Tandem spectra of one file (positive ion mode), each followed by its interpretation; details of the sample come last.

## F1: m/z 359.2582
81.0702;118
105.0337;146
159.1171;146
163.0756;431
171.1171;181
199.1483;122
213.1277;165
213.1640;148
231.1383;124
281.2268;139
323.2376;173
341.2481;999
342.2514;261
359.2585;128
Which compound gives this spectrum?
The ion is C23H35O3+. Likely class: Steroids and steroid derivatives. tR 228 s.
Peak formulas, by exact mass: 81.0702 = C6H9+ | 105.0337 = C7H5O+ | 159.1171 = C12H15+ | 163.0756 = C10H11O2+ | 171.1171 = C13H15+ | 199.1483 = C15H19+ | 213.1277 = C15H17O+ | 213.1640 = C16H21+ | 231.1383 = C15H19O2+ | 281.2268 = C21H29+ (loss of C2H6O3) | 323.2376 = C23H31O+ (loss of 2 H2O) | 341.2481 = C23H33O2+ (loss of H2O) | 359.2585 = precursor

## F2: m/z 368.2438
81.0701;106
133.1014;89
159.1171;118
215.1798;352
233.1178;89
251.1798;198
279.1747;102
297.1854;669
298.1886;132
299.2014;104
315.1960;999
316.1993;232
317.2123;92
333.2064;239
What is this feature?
C20H34NO5+; most likely C20H30O5 as [M+NH4]+. No structure assigned. tR 180 s.
Peak formulas, by exact mass: 81.0701 = C6H9+ | 133.1014 = C10H13+ | 159.1171 = C12H15+ | 215.1798 = C16H23+ | 251.1798 = C19H23+ | 279.1747 = C20H23O+ (loss of H11NO4) | 297.1854 = C20H25O2+ (loss of H9NO3) | 315.1960 = C20H27O3+ (loss of 2 H2O + NH3) | 333.2064 = C20H29O4+ (loss of H2O + NH3)

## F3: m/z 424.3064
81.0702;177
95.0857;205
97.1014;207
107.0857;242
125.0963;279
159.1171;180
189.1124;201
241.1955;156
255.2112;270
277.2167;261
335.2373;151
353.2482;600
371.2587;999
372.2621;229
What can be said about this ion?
C24H42NO5+; most likely C24H38O5 as [M+NH4]+. No structure assigned. Likely class: Steroids and steroid derivatives. tR 213 s.
Chance of each structure for C24H38O5 [M+NH4]+: 3-Dehydrocholic acid, CC(CCC(=O)O)C1CCC2C3C(O)CC4CC(=O)CCC4(C)C3CC(O)C12C (0.30) | 3alpha,6beta,7beta-Trihydroxy-5beta-chol-22-en-24-oic Acid, CC(C=CC(=O)O)C1CCC2C3C(O)C(O)C4CC(O)CCC4(C)C3CCC12C (0.03) | not listed (0.67)
Peak formulas, by exact mass: 81.0702 = C6H9+ | 95.0857 = C7H11+ | 97.1014 = C7H13+ | 107.0857 = C8H11+ | 125.0963 = C8H13O+ | 159.1171 = C12H15+ | 189.1124 = C9H17O4+ | 277.2167 = C18H29O2+ | 335.2373 = C24H31O+ (loss of H11NO4) | 353.2482 = C24H33O2+ (loss of H9NO3) | 371.2587 = C24H35O3+ (loss of 2 H2O + NH3)

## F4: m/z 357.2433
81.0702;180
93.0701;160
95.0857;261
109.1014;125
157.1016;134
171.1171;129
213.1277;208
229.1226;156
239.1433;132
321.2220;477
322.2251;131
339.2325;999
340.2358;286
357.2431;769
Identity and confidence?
The ion is C23H33O3+. tR 214 s.
Peak formulas, by exact mass: 81.0702 = C6H9+ | 93.0701 = C7H9+ | 95.0857 = C7H11+ | 109.1014 = C8H13+ | 157.1016 = C12H13+ | 171.1171 = C13H15+ | 213.1277 = C15H17O+ | 229.1226 = C15H17O2+ | 239.1433 = C17H19O+ | 321.2220 = C23H29O+ (loss of 2 H2O) | 339.2325 = C23H31O2+ (loss of H2O) | 357.2431 = precursor

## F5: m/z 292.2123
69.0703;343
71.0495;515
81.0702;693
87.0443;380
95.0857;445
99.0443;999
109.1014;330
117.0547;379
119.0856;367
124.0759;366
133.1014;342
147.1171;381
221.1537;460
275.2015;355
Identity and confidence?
The ion is C14H30NO5+. tR 179 s.
Peak formulas, by exact mass: 69.0703 = C5H9+ | 71.0495 = C4H7O+ | 81.0702 = C6H9+ | 87.0443 = C4H7O2+ | 95.0857 = C7H11+ | 99.0443 = C5H7O2+ | 109.1014 = C8H13+ | 117.0547 = C5H9O3+ | 119.0856 = C9H11+ | 133.1014 = C10H13+ | 147.1171 = C11H15+ | 221.1537 = C14H21O2+ (loss of H9NO3)

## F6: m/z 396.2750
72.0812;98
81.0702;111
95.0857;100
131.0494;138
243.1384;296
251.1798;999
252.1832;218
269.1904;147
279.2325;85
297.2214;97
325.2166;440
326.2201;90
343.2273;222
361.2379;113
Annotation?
C22H38NO5+; most likely C22H34O5 as [M+NH4]+. No structure assigned. Likely class: Steroids and steroid derivatives. tR 211 s.
Peak formulas, by exact mass: 81.0702 = C6H9+ | 95.0857 = C7H11+ | 131.0494 = C9H7O+ | 251.1798 = C19H23+ | 269.1904 = C19H25O+ | 279.2325 = C18H31O2+ | 297.2214 = C21H29O+ (loss of CH9NO4) | 325.2166 = C22H29O2+ (loss of H9NO3) | 343.2273 = C22H31O3+ (loss of 2 H2O + NH3) | 361.2379 = C22H33O4+ (loss of H2O + NH3)

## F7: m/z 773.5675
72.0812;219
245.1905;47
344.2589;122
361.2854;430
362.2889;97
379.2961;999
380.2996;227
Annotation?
Unassigned. tR 229 s.

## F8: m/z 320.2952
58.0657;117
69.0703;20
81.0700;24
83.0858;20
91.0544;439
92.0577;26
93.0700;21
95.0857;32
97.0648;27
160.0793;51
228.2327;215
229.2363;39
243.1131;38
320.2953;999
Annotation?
C21H38NO+; most likely C21H38NO as [M]+. No structure assigned. Likely class: Benzene and substituted derivatives. tR 223 s.
Chance of each structure for C21H38NO [M]+: benzyl-(12-hydroxydodecyl)-dimethylazanium, C[N+](C)(CCCCCCCCCCCCO)Cc1ccccc1 (0.49) | benzyl-(11-hydroxydodecyl)-dimethylazanium, CC(O)CCCCCCCCCC[N+](C)(C)Cc1ccccc1 (0.08) | benzyl-(2-hydroxydodecyl)-dimethylazanium, CCCCCCCCCCC(O)C[N+](C)(C)Cc1ccccc1 (0.05) | not listed (0.38)
Peak formulas, by exact mass: 58.0657 = C3H8N+ | 69.0703 = C5H9+ | 81.0700 = C6H9+ | 83.0858 = C6H11+ | 91.0544 = C7H7+ | 93.0700 = C7H9+ | 95.0857 = C7H11+ | 97.0648 = C6H9O+ | 228.2327 = C14H30NO+ (loss of C7H8) | 320.2953 = precursor

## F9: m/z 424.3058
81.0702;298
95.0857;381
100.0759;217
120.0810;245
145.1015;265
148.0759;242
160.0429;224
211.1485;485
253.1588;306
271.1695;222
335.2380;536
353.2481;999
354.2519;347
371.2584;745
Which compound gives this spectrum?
The ion is C24H42NO5+. tR 184 s.
Peak formulas, by exact mass: 81.0702 = C6H9+ | 95.0857 = C7H11+ | 145.1015 = C11H13+ | 211.1485 = C16H19+ | 335.2380 = C24H31O+ (loss of H11NO4) | 353.2481 = C24H33O2+ (loss of H9NO3) | 371.2584 = C24H35O3+ (loss of 2 H2O + NH3)

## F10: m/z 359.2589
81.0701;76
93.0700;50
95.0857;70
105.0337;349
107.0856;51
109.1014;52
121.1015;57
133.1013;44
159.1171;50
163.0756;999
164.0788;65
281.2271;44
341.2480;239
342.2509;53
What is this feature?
The ion is C23H35O3+. tR 202 s.
Peak formulas, by exact mass: 81.0701 = C6H9+ | 93.0700 = C7H9+ | 95.0857 = C7H11+ | 105.0337 = C7H5O+ | 107.0856 = C8H11+ | 109.1014 = C8H13+ | 121.1015 = C9H13+ | 133.1013 = C10H13+ | 159.1171 = C12H15+ | 163.0756 = C10H11O2+ | 281.2271 = C21H29+ (loss of C2H6O3) | 341.2480 = C23H33O2+ (loss of H2O)

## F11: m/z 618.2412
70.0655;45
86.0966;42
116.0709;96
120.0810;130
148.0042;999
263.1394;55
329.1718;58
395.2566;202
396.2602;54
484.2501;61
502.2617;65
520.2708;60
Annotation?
C26H45NNaO10S2+; most likely C26H45NO10S2 as [M+Na]+. No structure assigned. Likely class: Steroids and steroid derivatives. tR 185 s.
Peak formulas, by exact mass: 70.0655 = C4H8N+ | 86.0966 = C5H12N+ | 116.0709 = C5H10NO2+ | 120.0810 = C8H10N+ | 148.0042 = C2H7NNaO3S+ | 329.1718 = C18H26NaO4+ | 502.2617 = C22H41NNaO10+ | 520.2708 = C26H43NNaO6S+ (loss of H2O4S)

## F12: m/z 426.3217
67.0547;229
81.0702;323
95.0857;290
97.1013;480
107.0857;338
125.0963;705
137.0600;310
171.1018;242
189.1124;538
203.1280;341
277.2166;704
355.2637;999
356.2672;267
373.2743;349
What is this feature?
C24H44NO5+; most likely C24H40O5 as [M+NH4]+. No structure assigned. tR 217 s.
Peak formulas, by exact mass: 67.0547 = C5H7+ | 81.0702 = C6H9+ | 95.0857 = C7H11+ | 97.1013 = C7H13+ | 107.0857 = C8H11+ | 125.0963 = C8H13O+ | 137.0600 = C8H9O2+ | 171.1018 = C9H15O3+ | 189.1124 = C9H17O4+ | 203.1280 = C10H19O4+ | 277.2166 = C18H29O2+ | 355.2637 = C24H35O2+ (loss of H9NO3) | 373.2743 = C24H37O3+ (loss of 2 H2O + NH3)

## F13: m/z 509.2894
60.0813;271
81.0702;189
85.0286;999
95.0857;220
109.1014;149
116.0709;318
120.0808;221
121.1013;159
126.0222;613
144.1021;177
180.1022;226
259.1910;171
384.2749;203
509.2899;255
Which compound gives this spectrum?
C23H45N2O8S+; most likely C23H44N2O8S as [M+H]+. No structure assigned. Likely class: Fatty Acyls. tR 196 s.
Chance of each structure for C23H44N2O8S [M+H]+: C[N+](C)(C)CC(CC(=O)[O-])OC(=O)CCCCCCCCCCCCC(=O)NCCS(=O)(=O)O (in silico) (0.22) | not listed (0.78)
Peak formulas, by exact mass: 60.0813 = C3H10N+ | 81.0702 = C6H9+ | 85.0286 = C4H5O2+ | 95.0857 = C7H11+ | 109.1014 = C8H13+ | 116.0709 = C5H10NO2+ | 120.0808 = C8H10N+ | 121.1013 = C9H13+ | 126.0222 = C2H8NO3S+ | 144.1021 = C7H14NO2+ | 180.1022 = C10H14NO2+ | 259.1910 = C14H27O4+ | 384.2749 = C21H38NO5+ | 509.2899 = precursor

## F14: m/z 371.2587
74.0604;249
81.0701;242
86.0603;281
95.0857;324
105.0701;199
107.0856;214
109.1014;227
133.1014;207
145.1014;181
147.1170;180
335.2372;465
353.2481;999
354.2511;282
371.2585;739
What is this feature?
The ion is C24H35O3+. Possibly formed in the source. tR 232 s.
Peak formulas, by exact mass: 81.0701 = C6H9+ | 95.0857 = C7H11+ | 105.0701 = C8H9+ | 107.0856 = C8H11+ | 109.1014 = C8H13+ | 133.1014 = C10H13+ | 145.1014 = C11H13+ | 147.1170 = C11H15+ | 335.2372 = C24H31O+ (loss of 2 H2O) | 353.2481 = C24H33O2+ (loss of H2O) | 371.2585 = precursor

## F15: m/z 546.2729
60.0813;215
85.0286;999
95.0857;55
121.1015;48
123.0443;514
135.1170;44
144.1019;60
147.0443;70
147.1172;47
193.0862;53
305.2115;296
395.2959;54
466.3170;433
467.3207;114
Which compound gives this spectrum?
C26H44NO9S+; most likely C26H43NO9S as [M+H]+. No structure assigned. tR 237 s.
Chance of each structure for C26H43NO9S [M+H]+: C[N+](C)(C)CC(CC(=O)[O-])OC(=O)CCCCCCCCCCCCc1cc(O)cc(OS(=O)(=O)O)c1 (in silico) (0.22) | not listed (0.78)
Peak formulas, by exact mass: 60.0813 = C3H10N+ | 85.0286 = C4H5O2+ | 95.0857 = C7H11+ | 121.1015 = C9H13+ | 123.0443 = C7H7O2+ | 135.1170 = C10H15+ | 144.1019 = C7H14NO2+ | 147.0443 = C9H7O2+ | 147.1172 = C11H15+ | 193.0862 = C11H13O3+ | 305.2115 = C19H29O3+ | 466.3170 = C26H44NO6+ (loss of SO3)

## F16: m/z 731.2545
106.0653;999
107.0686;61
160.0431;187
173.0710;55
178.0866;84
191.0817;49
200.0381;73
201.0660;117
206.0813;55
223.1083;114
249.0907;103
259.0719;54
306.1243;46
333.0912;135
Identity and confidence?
The ion is C33H43N6O9S2+. tR 193 s.
Peak formulas, by exact mass: 106.0653 = C7H8N+ | 160.0431 = C6H10NO2S+ | 173.0710 = C10H9N2O+ | 178.0866 = C10H12NO2+ | 191.0817 = C10H11N2O2+ | 200.0381 = C8H10NO3S+ | 206.0813 = C11H12NO3+ | 223.1083 = C11H15N2O3+

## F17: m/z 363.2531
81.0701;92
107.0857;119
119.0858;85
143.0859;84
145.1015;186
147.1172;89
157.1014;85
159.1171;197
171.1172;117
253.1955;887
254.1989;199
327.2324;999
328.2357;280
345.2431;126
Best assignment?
The ion is C22H35O4+. tR 225 s.
Chance of each structure: Bisnorcholic acid, CC(C(=O)O)C1CCC2C3C(O)CC4CC(O)CCC4(C)C3CC(O)C12C as [M+H-H2O]+ (0.41) | Dinoravicholic acid, CC(C(=O)O)C1C(O)CC2C3C(O)CC4CC(O)CCC4(C)C3CCC21C as [M+H-H2O]+ (0.12) | CC1C(=O)OC2CC3C4CCC5CC(O)CCC5(C)C4CC(O)C3(C)C21 as [M+H]+ (0.04) | not listed (0.43)
Peak formulas, by exact mass: 81.0701 = C6H9+ | 107.0857 = C8H11+ | 119.0858 = C9H11+ | 143.0859 = C11H11+ | 145.1015 = C11H13+ | 147.1172 = C11H15+ | 157.1014 = C12H13+ | 159.1171 = C12H15+ | 171.1172 = C13H15+ | 253.1955 = C19H25+ | 327.2324 = C22H31O2+ (loss of 2 H2O) | 345.2431 = C22H33O3+ (loss of H2O)

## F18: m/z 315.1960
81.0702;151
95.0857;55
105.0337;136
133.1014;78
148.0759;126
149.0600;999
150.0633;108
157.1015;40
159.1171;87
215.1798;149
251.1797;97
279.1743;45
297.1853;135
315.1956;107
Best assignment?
The ion is C20H27O3+. tR 190 s.
Peak formulas, by exact mass: 81.0702 = C6H9+ | 95.0857 = C7H11+ | 105.0337 = C7H5O+ | 133.1014 = C10H13+ | 149.0600 = C9H9O2+ | 157.1015 = C12H13+ | 159.1171 = C12H15+ | 215.1798 = C16H23+ | 251.1797 = C19H23+ (loss of CH2O2 + H2O) | 279.1743 = C20H23O+ (loss of 2 H2O) | 297.1853 = C20H25O2+ (loss of H2O) | 315.1956 = precursor

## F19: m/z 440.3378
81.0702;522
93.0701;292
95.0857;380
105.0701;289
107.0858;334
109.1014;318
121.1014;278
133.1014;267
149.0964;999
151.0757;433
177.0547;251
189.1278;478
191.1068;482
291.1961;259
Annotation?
Best ion formula, uncertain: C25H46NO5+. tR 230 s.
Peak formulas, by exact mass: 81.0702 = C6H9+ | 93.0701 = C7H9+ | 95.0857 = C7H11+ | 105.0701 = C8H9+ | 107.0858 = C8H11+ | 109.1014 = C8H13+ | 121.1014 = C9H13+ | 133.1014 = C10H13+ | 149.0964 = C10H13O+ | 151.0757 = C9H11O2+ | 177.0547 = C10H9O3+ | 189.1278 = C13H17O+ | 191.1068 = C12H15O2+

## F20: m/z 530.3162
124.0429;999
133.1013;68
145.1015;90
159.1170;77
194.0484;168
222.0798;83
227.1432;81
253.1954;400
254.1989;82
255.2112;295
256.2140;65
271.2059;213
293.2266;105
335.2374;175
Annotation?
C27H48NO7S+; most likely C27H47NO7S as [M+H]+. No structure assigned. tR 209 s.
Peak formulas, by exact mass: 124.0429 = C3H10NO2S+ | 133.1013 = C10H13+ | 145.1015 = C11H13+ | 159.1170 = C12H15+ | 194.0484 = C6H12NO4S+ | 222.0798 = C8H16NO4S+ | 227.1432 = C16H19O+ | 253.1954 = C19H25+ | 255.2112 = C19H27+ | 271.2059 = C19H27O+ | 335.2374 = C24H31O+

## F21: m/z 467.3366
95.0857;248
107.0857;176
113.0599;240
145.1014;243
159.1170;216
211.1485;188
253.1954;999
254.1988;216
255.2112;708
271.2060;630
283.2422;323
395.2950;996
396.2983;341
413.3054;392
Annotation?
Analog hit: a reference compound | CC(CCC(O)CCO)C1CCC2C3C(O)CC4CC(O)CCC4(C)C3CC(O)C12C | [M+H]+ | delta +27.9949 | +CO. That gives C27H46O6 ([M+H]+). The scaffold is a hypothesis. tR 228 s.
Peak formulas, by exact mass: 95.0857 = C7H11+ | 107.0857 = C8H11+ | 145.1014 = C11H13+ | 159.1170 = C12H15+ | 211.1485 = C16H19+ | 253.1954 = C19H25+ | 255.2112 = C19H27+ | 395.2950 = C27H39O2+ (loss of H8O4) | 413.3054 = C27H41O3+ (loss of 3 H2O)

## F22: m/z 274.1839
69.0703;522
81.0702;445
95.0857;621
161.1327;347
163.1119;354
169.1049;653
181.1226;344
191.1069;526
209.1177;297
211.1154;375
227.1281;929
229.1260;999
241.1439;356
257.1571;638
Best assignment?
The ion is C14H28NO2S+. tR 224 s.
Peak formulas, by exact mass: 69.0703 = C5H9+ | 81.0702 = C6H9+ | 95.0857 = C7H11+ | 161.1327 = C12H17+ | 163.1119 = C11H15O+ | 169.1049 = C10H17S+ | 181.1226 = C11H17O2+ (loss of C3H11NS) | 211.1154 = C12H19OS+ (loss of C2H9NO) | 229.1260 = C12H21O2S+ (loss of C2H7N) | 257.1571 = C14H25O2S+ (loss of NH3)

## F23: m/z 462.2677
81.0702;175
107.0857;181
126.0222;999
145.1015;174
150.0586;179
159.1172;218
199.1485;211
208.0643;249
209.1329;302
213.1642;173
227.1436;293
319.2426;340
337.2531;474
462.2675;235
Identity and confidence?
Level 3: related to the [M+H-2H2O]+ ion of (((7a,12b)-7,12-dihydroxy-24-oxocholan-24-yl)amino)ethanesulfonic acid, CC(CCC(=O)NCCS(=O)(=O)O)C1CCC2C3C(O)CC4CCCCC4(C)C3CC(O)C12C, with -H2 (-2.0157 Da). Ion formula C26H40NO4S+. The link is tentative. tR 185 s.
Peak formulas, by exact mass: 81.0702 = C6H9+ | 107.0857 = C8H11+ | 126.0222 = C2H8NO3S+ | 145.1015 = C11H13+ | 159.1172 = C12H15+ | 199.1485 = C15H19+ | 208.0643 = C7H14NO4S+ | 209.1329 = C16H17+ | 213.1642 = C16H21+ | 227.1436 = C16H19O+ | 319.2426 = C24H31+ | 337.2531 = C24H33O+ | 462.2675 = precursor

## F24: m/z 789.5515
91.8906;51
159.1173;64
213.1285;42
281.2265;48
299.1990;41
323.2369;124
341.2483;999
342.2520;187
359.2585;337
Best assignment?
The ion is C46H77O10+. Likely class: Steroids and steroid derivatives. tR 230 s.
Chance of each structure for C23H38O5 [2M+H]+: Norcholic acid, CC(CC(=O)O)C1CCC2C3C(O)CC4CC(O)CCC4(C)C3CC(O)C12C (0.30) | Noravicholic acid, CC(CC(=O)O)C1C(O)CC2C3C(O)CC4CC(O)CCC4(C)C3CCC21C (0.16) | not listed (0.54)
Peak formulas, by exact mass: 159.1173 = C12H15+ | 213.1285 = C15H17O+ | 281.2265 = C21H29+ | 323.2369 = C23H31O+ | 341.2483 = C23H33O2+ | 359.2585 = C23H35O3+

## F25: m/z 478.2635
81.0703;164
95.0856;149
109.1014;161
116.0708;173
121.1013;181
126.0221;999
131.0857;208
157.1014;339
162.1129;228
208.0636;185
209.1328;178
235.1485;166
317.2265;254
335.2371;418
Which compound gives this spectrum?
The ion is C26H40NO5S+. Likely class: Steroids and steroid derivatives. tR 179 s.
Peak formulas, by exact mass: 81.0703 = C6H9+ | 95.0856 = C7H11+ | 109.1014 = C8H13+ | 116.0708 = C5H10NO2+ | 121.1013 = C9H13+ | 126.0221 = C2H8NO3S+ | 131.0857 = C10H11+ | 157.1014 = C12H13+ | 162.1129 = C7H16NO3+ | 208.0636 = C7H14NO4S+ | 209.1328 = C16H17+ | 235.1485 = C18H19+ | 317.2265 = C24H29+ | 335.2371 = C24H31O+

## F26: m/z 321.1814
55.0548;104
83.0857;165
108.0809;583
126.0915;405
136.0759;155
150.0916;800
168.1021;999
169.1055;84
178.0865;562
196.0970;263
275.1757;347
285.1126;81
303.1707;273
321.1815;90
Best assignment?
C17H25N2O4+; most likely C17H24N2O4 as [M+H]+. No structure assigned. tR 190 s.
Peak formulas, by exact mass: 55.0548 = C4H7+ | 83.0857 = C6H11+ | 108.0809 = C7H10N+ | 126.0915 = C7H12NO+ | 136.0759 = C8H10NO+ | 150.0916 = C9H12NO+ | 168.1021 = C9H14NO2+ | 178.0865 = C10H12NO2+ | 196.0970 = C10H14NO3+ | 275.1757 = C16H23N2O2+ (loss of CH2O2) | 303.1707 = C17H23N2O3+ (loss of H2O) | 321.1815 = precursor

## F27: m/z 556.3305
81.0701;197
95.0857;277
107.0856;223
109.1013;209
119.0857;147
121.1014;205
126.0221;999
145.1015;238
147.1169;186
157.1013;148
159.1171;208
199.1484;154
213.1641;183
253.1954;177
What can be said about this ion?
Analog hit: (((3a,7a,22S)-3,7,22-trihydroxy-24-oxocholan-24-yl)amino)ethanesulfonic acid | CC(CC(O)C(=O)NCCS(=O)(=O)O)C1CCC2C3C(O)CC4CC(O)CCC4(C)C3CCC12C | [M+H-H2O]+ | delta +58.0419 | +C3H6O. That gives C29H50NO7S+. The link is tentative. tR 218 s.
Peak formulas, by exact mass: 81.0701 = C6H9+ | 95.0857 = C7H11+ | 107.0856 = C8H11+ | 109.1013 = C8H13+ | 119.0857 = C9H11+ | 121.1014 = C9H13+ | 126.0221 = C2H8NO3S+ | 145.1015 = C11H13+ | 147.1169 = C11H15+ | 157.1013 = C12H13+ | 159.1171 = C12H15+ | 199.1484 = C15H19+ | 213.1641 = C16H21+

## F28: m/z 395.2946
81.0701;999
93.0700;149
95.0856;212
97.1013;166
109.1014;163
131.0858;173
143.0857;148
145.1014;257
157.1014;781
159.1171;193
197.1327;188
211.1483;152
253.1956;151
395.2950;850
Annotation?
The ion is C27H39O2+. Likely class: Steroids and steroid derivatives. tR 245 s.
Peak formulas, by exact mass: 81.0701 = C6H9+ | 93.0700 = C7H9+ | 95.0856 = C7H11+ | 97.1013 = C7H13+ | 109.1014 = C8H13+ | 131.0858 = C10H11+ | 143.0857 = C11H11+ | 145.1014 = C11H13+ | 157.1014 = C12H13+ | 159.1171 = C12H15+ | 197.1327 = C15H17+ | 211.1483 = C16H19+ | 253.1956 = C19H25+ | 395.2950 = precursor

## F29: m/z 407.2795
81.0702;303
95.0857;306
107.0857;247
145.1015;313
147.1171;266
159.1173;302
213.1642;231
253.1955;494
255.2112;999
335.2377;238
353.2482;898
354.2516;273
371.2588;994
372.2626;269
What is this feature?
C24H39O5+; most likely C24H38O5 as [M+H]+. No structure assigned. tR 213 s.
Peak formulas, by exact mass: 81.0702 = C6H9+ | 95.0857 = C7H11+ | 107.0857 = C8H11+ | 145.1015 = C11H13+ | 147.1171 = C11H15+ | 159.1173 = C12H15+ | 213.1642 = C16H21+ | 255.2112 = C19H27+ | 335.2377 = C24H31O+ (loss of H8O4) | 353.2482 = C24H33O2+ (loss of 3 H2O) | 371.2588 = C24H35O3+ (loss of 2 H2O)

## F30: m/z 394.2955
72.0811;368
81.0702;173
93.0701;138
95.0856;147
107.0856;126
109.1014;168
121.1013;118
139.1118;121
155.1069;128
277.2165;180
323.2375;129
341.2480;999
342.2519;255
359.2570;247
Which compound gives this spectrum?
The ion is C23H40NO4+. tR 202 s.
Peak formulas, by exact mass: 81.0702 = C6H9+ | 93.0701 = C7H9+ | 95.0856 = C7H11+ | 107.0856 = C8H11+ | 109.1014 = C8H13+ | 121.1013 = C9H13+ | 139.1118 = C9H15O+ | 155.1069 = C9H15O2+ | 277.2165 = C18H29O2+ | 323.2375 = C23H31O+ (loss of H9NO3) | 341.2480 = C23H33O2+ (loss of 2 H2O + NH3)

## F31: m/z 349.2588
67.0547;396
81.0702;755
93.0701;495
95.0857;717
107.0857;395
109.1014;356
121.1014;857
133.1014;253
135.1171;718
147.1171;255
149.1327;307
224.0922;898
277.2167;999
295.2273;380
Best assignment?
C18H37O6+; most likely C18H36O6 as [M+H]+. No structure assigned. Likely class: Fatty Acyls. tR 184 s.
Chance of each structure for C18H36O6 [M+H]+: 9,10,12,13-Tetrahydroxyoctadecanoic acid, CCCCCC(O)C(O)CC(O)C(O)CCCCCCCC(=O)O (0.19) | O=C(O)CCCCCCCC(O)CCC(O)C(O)CCCCCO (in silico) (0.05) | not listed (0.76)
Peak formulas, by exact mass: 67.0547 = C5H7+ | 81.0702 = C6H9+ | 93.0701 = C7H9+ | 95.0857 = C7H11+ | 107.0857 = C8H11+ | 109.1014 = C8H13+ | 121.1014 = C9H13+ | 133.1014 = C10H13+ | 135.1171 = C10H15+ | 147.1171 = C11H15+ | 149.1327 = C11H17+ | 277.2167 = C18H29O2+ (loss of H8O4) | 295.2273 = C18H31O3+ (loss of 3 H2O)

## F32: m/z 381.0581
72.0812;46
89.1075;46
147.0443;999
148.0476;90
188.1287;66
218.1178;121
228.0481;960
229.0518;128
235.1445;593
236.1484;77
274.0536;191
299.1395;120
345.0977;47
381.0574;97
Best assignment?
No confident match or formula. tR 189 s.

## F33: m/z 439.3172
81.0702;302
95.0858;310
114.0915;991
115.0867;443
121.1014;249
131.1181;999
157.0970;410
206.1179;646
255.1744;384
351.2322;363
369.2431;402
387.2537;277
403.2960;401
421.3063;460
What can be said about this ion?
Best ion formula, uncertain: C24H43N2O5+. tR 181 s.
Peak formulas, by exact mass: 81.0702 = C6H9+ | 95.0858 = C7H11+ | 114.0915 = C6H12NO+ | 115.0867 = C5H11N2O+ | 121.1014 = C9H13+ | 131.1181 = C6H15N2O+ | 157.0970 = C7H13N2O2+ | 206.1179 = C12H16NO2+ | 403.2960 = C24H39N2O3+ (loss of 2 H2O) | 421.3063 = C24H41N2O4+ (loss of H2O)

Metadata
Source: Mus musculus
Mass spectrometer: Q Exactive
Preparation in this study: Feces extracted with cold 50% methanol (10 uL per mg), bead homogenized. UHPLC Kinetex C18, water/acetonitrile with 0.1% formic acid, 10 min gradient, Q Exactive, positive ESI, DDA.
Material: feces
Method: C18 positive mode DDA Q Exactive
Project: Maternal Infant Mouse Antibiotics
Keywords: antibiotics, milk
